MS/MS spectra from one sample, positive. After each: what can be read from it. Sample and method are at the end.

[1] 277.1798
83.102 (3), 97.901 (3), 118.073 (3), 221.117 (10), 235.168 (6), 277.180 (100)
Composition C17H25O3+; not identified further. RT = 276 s CE 21.

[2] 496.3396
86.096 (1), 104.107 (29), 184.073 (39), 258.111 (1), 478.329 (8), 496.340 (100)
LPC 16:0, C24H50NO7P, [M+H]+; lysophosphatidylcholine by its class-specific fragments. Branching and the place of the chain on the backbone are not determined. RT = 284 s CE 21.

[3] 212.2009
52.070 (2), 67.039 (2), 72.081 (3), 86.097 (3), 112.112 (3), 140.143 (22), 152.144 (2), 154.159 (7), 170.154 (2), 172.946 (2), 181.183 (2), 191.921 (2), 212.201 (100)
Composition C13H26NO+; not identified further. RT = 284 s CE 21.

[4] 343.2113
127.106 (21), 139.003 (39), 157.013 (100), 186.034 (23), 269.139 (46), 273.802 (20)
Likely formula C18H30O6 ([M+H]+, ion C18H31O6+). Class: Carboxylic acids and derivatives. RT = 275 s CE 21.
Ranked candidates for C18H30O6 [M+H]+: 42% tributyl (Z)-prop-1-ene-1,2,3-tricarboxylate, CCCCOC(=O)C=C(CC(=O)OCCCC)C(=O)OCCCC | 6% tributan-2-yl (Z)-prop-1-ene-1,2,3-tricarboxylate, CCC(C)OC(=O)C=C(CC(=O)OC(C)CC)C(=O)OC(C)CC | 3% tributyl cyclopropane-1,2,3-tricarboxylate, CCCCOC(=O)C1C(C(=O)OCCCC)C1C(=O)OCCCC | 3% tris(2-methylpropyl) cyclopropane-1,2,3-tricarboxylate, CC(C)COC(=O)C1C(C(=O)OCC(C)C)C1C(=O)OCC(C)C | 46% something else

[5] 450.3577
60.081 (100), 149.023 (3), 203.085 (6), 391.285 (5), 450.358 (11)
Composition C27H48NO4+; not identified further. RT = 277 s CE 21.

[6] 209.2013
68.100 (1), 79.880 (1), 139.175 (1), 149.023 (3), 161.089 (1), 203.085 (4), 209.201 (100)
No confident match or formula. RT = 278 s CE 21.

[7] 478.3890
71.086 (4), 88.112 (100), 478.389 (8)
Composition C29H52NO4+; not identified further. Class: Steroids and steroid derivatives. RT = 282 s CE 21.

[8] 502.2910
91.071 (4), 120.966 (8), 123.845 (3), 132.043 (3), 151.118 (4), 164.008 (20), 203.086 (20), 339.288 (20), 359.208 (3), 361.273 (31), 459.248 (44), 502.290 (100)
Likely formula C23H46NO7P ([M+Na]+, ion C23H46NNaO7P+). Class: Glycerophospholipids. RT = 273 s CE 21.

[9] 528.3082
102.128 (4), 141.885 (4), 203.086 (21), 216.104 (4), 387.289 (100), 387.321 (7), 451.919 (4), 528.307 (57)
Fragments are those of a lysophosphatidylethanolamine. Mass fits LPE 22:5, C27H46NO7P, as [M+H]+. The chain is known only by its carbons and double bonds. RT = 275 s CE 21.

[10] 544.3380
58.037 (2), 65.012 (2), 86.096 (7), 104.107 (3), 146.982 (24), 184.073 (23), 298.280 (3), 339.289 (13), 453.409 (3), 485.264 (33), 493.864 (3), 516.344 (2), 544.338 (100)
Likely formula C26H52NO7P ([M+Na]+, ion C26H52NNaO7P+). Class: Glycerophospholipids. RT = 271 s CE 21.

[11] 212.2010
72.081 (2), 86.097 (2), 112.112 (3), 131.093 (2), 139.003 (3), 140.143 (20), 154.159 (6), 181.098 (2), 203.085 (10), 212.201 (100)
Composition C13H26NO+; not identified further. RT = 276 s CE 21.

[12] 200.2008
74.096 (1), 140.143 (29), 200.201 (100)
Composition C12H26NO+; not identified further. RT = 283 s CE 21.

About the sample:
Organism: Homo sapiens; human cytomegalovirus
Instrument: Thermo Orbitrap Exploris 240
Strain: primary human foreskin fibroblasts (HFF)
Method: positive mode, reversed phase C18
Time: 72 hours post infection
Dose: 100 ug/mL
Treatment: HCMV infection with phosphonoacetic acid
Material: cultured primary fibroblast cells
Title: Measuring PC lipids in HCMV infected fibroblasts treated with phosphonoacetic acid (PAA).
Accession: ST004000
